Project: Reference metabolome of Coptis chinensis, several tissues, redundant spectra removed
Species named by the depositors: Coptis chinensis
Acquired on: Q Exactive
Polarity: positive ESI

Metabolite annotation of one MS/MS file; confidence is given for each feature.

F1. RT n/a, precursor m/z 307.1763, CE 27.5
• 114.1030  10.6 C5H12N3+ (*CCCCN=C(N)N)
• 145.0284  16.8 C9H5O2+
• 177.0547  100.0 C10H9O3+ feruloyl acylium
• 248.1288  4.0
• 307.1762  52.7 C15H23N4O3+ precursor
ID: Level 2: Feruloyl agmatine | C15H22N4O3 | [M+H]+ | COc1cc(C=CC(=O)NCCCCN=C(N)N)ccc1O

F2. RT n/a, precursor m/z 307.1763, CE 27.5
• 72.0815  5.9 C4H10N+
• 114.1028  13.9 C5H12N3+ (*CCCCN=C(N)N)
• 131.1292  6.9 C5H15N4+ (*NCCCCN=C(N)N)
• 145.0284  23.6 C9H5O2+
• 177.0545  100.0 C10H9O3+ feruloyl acylium
• 307.1761  64.3 C15H23N4O3+ precursor
ID: Level 2: Feruloyl agmatine | C15H22N4O3 | [M+H]+ | COc1cc(C=CC(=O)NCCCCN=C(N)N)ccc1O

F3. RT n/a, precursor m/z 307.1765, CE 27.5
• 114.1029  9.8 C5H12N3+ (*CCCCN=C(N)N)
• 145.0284  17.9 C9H5O2+
• 177.0546  100.0 C10H9O3+ feruloyl acylium
• 248.1281  4.0
• 307.1763  47.7 C15H23N4O3+ precursor
ID: [M+H]+, C15H22N4O3, COc1cc(C=CC(=O)NCCCCN=C(N)N)ccc1O, Feruloyl agmatine [level 2]

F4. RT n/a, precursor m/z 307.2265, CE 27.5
• 67.0551  12.6 C5H7+
• 69.0707  11.0 C5H9+
• 79.0549  11.8 C6H7+
• 81.0706  21.2 C6H9+
• 93.0704  17.1 C7H9+
• 95.0861  18.1 C7H11+
• 105.0704  18.3 C8H9+
• 107.0860  22.9 C8H11+
• 109.0653  29.6 C7H9O+
• 119.0856  14.0 C9H11+
• 121.0652  16.5 C8H9O+
• 135.0805  12.5 C9H11O+
• 165.1274  19.6 C11H17O+
• 205.1225  24.3 C13H17O2+
• 261.2213  18.8 C18H29O+ (CH2O2 lost)
• 289.1798  44.8
• 289.2157  100.0 C19H29O2+ (H2O lost)
• 307.2262  68.6 C19H31O3+ precursor
ID: Composition C19H31O3+; not identified further. Confidence 1.00.

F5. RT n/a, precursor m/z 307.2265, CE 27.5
• 67.0551  4.7 C5H7+
• 71.0863  4.2 C5H11+
• 81.0706  9.9 C6H9+
• 93.0703  4.4 C7H9+
• 95.0498  11.2 C6H7O+
• 95.0861  10.3 C7H11+
• 99.0808  4.2 C6H11O+
• 105.0702  7.5 C8H9+
• 109.0653  29.5 C7H9O+
• 165.1274  100.0 C11H17O+
• 289.2153  21.9 C19H29O2+ (H2O lost)
• 307.2267  84.3 C19H31O3+ precursor
ID: Composition C19H31O3+; not identified further. Confidence 1.00.

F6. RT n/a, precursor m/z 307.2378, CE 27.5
• 55.0551  12.3 C4H7+
• 69.0707  13.6 C5H9+
• 83.0862  40.0 C6H11+
• 93.0704  20.2 C7H9+
• 95.0862  18.2 C7H11+
• 110.0969  13.8 C7H12N+
• 111.0809  57.4 C7H11O+
• 128.1071  29.4 C7H14NO+
• 138.0914  17.3 C8H12NO+
• 139.0753  68.2 C8H11O2+
• 152.1434  13.8 C10H18N+
• 156.1019  73.8 C8H14NO2+
• 157.0858  11.6
• 174.1125  18.6
• 178.1226  100.0 C11H16NO+
• 244.2056  18.9 C17H26N+ (CH5NO2 lost)
• 290.2110  46.4 C18H28NO2+ (NH3 lost)
• 307.2372  74.5 C18H31N2O2+ precursor
ID: Ion formula probably C18H31N2O2+. Confidence 0.77.

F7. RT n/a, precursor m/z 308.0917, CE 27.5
• 123.0442  1.1 C7H7O2+
• 131.0492  1.5 C9H7O+
• 137.0597  1.6 C8H9O2+
• 145.0646  1.2 C10H9O+
• 147.0439  1.3 C9H7O2+
• 149.0599  15.1 C9H9O2+
• 161.0586  0.7
• 163.0751  4.8
• 165.0549  1.6 C9H9O3+
• 175.0752  1.4
• 255.1373  1.0
• 265.0735  1.6 C16H11NO3+•
• 273.1480  1.7
• 278.0808  1.5 C17H12NO3+ (CH2O lost)
• 280.0969  10.4 C17H14NO3+ (CO lost)
• 291.1595  1.1
• 306.0762  1.9
• 308.0916  100.0 C18H14NO4+ precursor
ID: Composition C18H14NO4+; not identified further. Confidence 0.97.

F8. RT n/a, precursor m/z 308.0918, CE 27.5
• 265.0732  29.2 C16H11NO3+•
• 279.0896  4.4
• 280.0967  100.0 C17H14NO3+ (CO lost)
• 308.0917  85.4 C18H14NO4+ precursor
ID: Composition C18H14NO4+; not identified further. Confidence 1.00.

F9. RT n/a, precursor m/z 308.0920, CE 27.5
• 265.0732  30.0 C16H11NO3+•
• 279.0891  7.3
• 280.0967  100.0 C17H14NO3+ (CO lost)
• 308.0919  82.9 C18H14NO4+ precursor
ID: Composition C18H14NO4+; not identified further. Confidence 1.00.

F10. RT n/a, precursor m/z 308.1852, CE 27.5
• 123.0441  6.2 C7H7O2+
• 131.0492  9.8 C9H7O+
• 137.0596  8.4 C8H9O2+
• 145.0648  8.6 C10H9O+
• 147.0440  7.1 C9H7O2+
• 149.0597  85.2 C9H9O2+
• 161.0595  5.1 C10H9O2+
• 163.0751  27.0 C10H11O2+
• 165.0547  6.4 C9H9O3+
• 173.0592  5.4
• 175.0751  9.3 C11H11O2+
• 177.0904  5.0 C11H13O2+
• 189.0907  4.0 C12H13O2+
• 255.1374  5.0 C17H19O2+ (2 H2O + NH3 lost)
• 273.1484  8.8 C17H21O3+ (H2O + NH3 lost)
• 291.1585  6.1 C17H23O4+ (NH3 lost)
• 308.1852  100.0 C17H26NO4+ precursor
ID: Composition C17H26NO4+; not identified further. Confidence 0.99.

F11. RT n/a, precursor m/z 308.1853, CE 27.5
• 123.0442  7.3 C7H7O2+
• 131.0493  10.2 C9H7O+
• 137.0597  8.5 C8H9O2+
• 145.0649  7.5 C10H9O+
• 147.0439  6.3 C9H7O2+
• 149.0598  84.3 C9H9O2+
• 161.0596  5.5 C10H9O2+
• 163.0753  28.2 C10H11O2+
• 165.0546  7.4 C9H9O3+
• 173.0594  4.5
• 175.0754  9.5 C11H11O2+
• 177.0910  4.4 C11H13O2+
• 189.0907  3.8 C12H13O2+
• 255.1380  4.8 C17H19O2+ (2 H2O + NH3 lost)
• 273.1479  8.7 C17H21O3+ (H2O + NH3 lost)
• 291.1586  6.3 C17H23O4+ (NH3 lost)
• 308.1854  100.0 C17H26NO4+ precursor
ID: Composition C17H26NO4+; not identified further. Confidence 0.99.

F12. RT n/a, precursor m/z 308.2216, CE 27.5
• 179.1303  2.1
• 262.2167  3.8 C17H28NO+ (CH2O2 lost)
• 290.2113  47.0 C18H28NO2+ (H2O lost)
• 308.2218  100.0 C18H30NO3+ precursor
ID: Ion C18H30NO3+, likely [M+H]+ of C18H29NO3; structure open. Confidence 0.98.
Candidates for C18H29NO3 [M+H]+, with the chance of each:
1-hydroxy-12-(5-hydroxy-6-methylpyridin-2-yl)dodecan-6-one, Cc1nc(CCCCCCC(=O)CCCCCO)ccc1O, p=0.06
12-(4-hydroxyanilino)dodecanoic acid, O=C(O)CCCCCCCCCCCNc1ccc(O)cc1, p=0.04
O=C(O)CC1(CN2CC3(CCCCC3)CC2=O)CCCCC1, p=0.03
none of these, p=0.87
